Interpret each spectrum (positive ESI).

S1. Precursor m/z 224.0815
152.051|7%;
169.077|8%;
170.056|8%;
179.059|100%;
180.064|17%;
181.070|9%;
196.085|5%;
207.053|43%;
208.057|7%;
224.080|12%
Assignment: Main product ions: 196.085 C12H10N3+, 179.059 C12H7N2+, 169.077 C11H9N2+, 152.051 C11H6N+. C13H10N3O+; most likely C13H9N3O as [M+H]+. No structure assigned. Class: Diazanaphthalenes. (p = 0.95). tR 184 s.
Candidates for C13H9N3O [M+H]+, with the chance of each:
phenazine-1-carboxamide, NC(=O)c1cccc2nc3ccccc3nc12 (0.18)
not listed (0.82)

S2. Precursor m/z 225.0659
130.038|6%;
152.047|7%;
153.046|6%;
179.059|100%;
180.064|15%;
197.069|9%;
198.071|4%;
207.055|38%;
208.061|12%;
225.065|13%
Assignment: Best structure, with high confidence: phenazine-1-carboxylic acid, O=C(O)c1cccc2nc3ccccc3nc12 (C13H8N2O2, [M+H]+). Class: Diazanaphthalenes. (p = 0.93). tR 200 s.
Candidates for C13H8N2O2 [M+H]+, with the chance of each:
phenazine-1-carboxylic acid, O=C(O)c1cccc2nc3ccccc3nc12 (0.93)
not listed (0.07)

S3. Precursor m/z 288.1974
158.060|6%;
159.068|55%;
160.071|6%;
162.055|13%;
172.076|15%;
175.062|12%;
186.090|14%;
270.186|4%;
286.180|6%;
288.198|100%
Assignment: Composition C18H26NO2+; not identified further. Class: Quinolines and derivatives. (p = 1.00). tR 269 s.

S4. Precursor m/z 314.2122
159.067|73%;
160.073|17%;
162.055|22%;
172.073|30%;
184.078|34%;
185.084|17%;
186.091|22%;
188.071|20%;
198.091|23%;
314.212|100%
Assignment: Peaks explained: 198.091 C13H12NO+, 186.091 C12H12NO+. C20H28NO2+; most likely C20H27NO2 as [M+H]+. No structure assigned. Class: Quinolines and derivatives. (p = 0.95). tR 271 s.
Candidates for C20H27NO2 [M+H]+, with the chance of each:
1-hydroxy-2-[(Z)-undec-4-enyl]quinolin-4-one, CCCCCCC=CCCCc1cc(=O)c2ccccc2n1O (0.30)
not listed (0.70)

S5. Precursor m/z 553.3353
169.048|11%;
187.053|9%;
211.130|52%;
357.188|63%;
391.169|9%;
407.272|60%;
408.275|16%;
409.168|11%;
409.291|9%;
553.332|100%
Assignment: C28H50NaO9+; most likely C28H50O9 as [M+Na]+. No structure assigned. Class: Fatty Acyls. (p = 0.93). tR 333 s.
Candidates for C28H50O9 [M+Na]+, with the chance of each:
CCCCCCC=CCC(CC(=O)OC(CCCCCCC)CC(=O)O)OC1OC(C)C(O)C(O)C1O (0.12)
CCCCCCCC=CC(CC(=O)O)OC(=O)CC(CCCCCCC)OC1OC(C)C(O)C(O)C1O (in silico) (0.11)
not listed (0.77)

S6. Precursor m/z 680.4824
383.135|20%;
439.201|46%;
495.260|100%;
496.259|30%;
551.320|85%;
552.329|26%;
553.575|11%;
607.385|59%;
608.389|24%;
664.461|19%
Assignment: Peaks explained: 607.385 C38H56O4P+, 495.260 C30H40O4P+, 439.201 C26H32O4P+. Composition C42H67NO4P+; not identified further. Class: Organic phosphoric acids and derivatives. (p = 0.94). tR 452 s.

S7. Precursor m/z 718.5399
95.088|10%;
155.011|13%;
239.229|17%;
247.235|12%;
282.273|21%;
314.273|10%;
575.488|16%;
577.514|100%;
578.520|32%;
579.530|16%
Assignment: Composition C39H77NO8P+; not identified further. Class: Glycerophospholipids. (p = 0.99). tR 510 s.

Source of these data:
Organism: Pseudomonas aeruginosa
Acquired on: microTOF LC
Preparation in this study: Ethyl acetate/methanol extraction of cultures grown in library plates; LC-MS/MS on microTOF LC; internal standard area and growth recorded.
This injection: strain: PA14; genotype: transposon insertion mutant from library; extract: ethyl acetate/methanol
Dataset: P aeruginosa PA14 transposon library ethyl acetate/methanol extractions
Tags: proteomics
MassIVE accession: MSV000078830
